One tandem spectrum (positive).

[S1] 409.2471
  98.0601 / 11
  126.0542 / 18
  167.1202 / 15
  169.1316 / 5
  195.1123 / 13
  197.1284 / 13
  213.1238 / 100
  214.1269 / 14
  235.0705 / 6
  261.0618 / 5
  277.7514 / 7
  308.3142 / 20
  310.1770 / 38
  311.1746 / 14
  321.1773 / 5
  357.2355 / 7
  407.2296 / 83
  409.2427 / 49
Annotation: C20H33N4O5+; most likely C20H32N4O5 as [M+H]+. No structure assigned. Class: Polypeptides. Elutes at 0.8 min.
Peak formulas, by exact mass: 409.2427 = C20H33N4O5+ (precursor); 311.1746 = C19H23N2O2+ (loss of CH10N2O3); 310.1770 = C15H24N3O4+ (loss of C5H9NO); 235.0705 = C11H11N2O4+ (loss of C9H22N2O); 213.1238 = C10H17N2O3+ (loss of C10H16N2O2); 197.1284 = C10H17N2O2+; 195.1123 = C10H15N2O2+; 126.0542 = C6H8NO2+; 98.0601 = C5H8NO+
Structure candidates for C20H32N4O5 [M+H]+, most likely first: CC(C)C(N)C(=O)N1CCCC1C(=O)N1CCCC1C(=O)N1CCCC1C(=O)O (in silico) (0.18); something else (0.82)

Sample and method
Species: Homo sapiens
Acquired on: impact
Study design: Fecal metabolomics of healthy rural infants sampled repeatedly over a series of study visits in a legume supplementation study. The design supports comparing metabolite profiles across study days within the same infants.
Material: feces
Clinical group: healthy
Method: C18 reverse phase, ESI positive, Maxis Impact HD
Time: day 12
Extract: ethanol-water (9:1)
Title: Malawi Legume Study
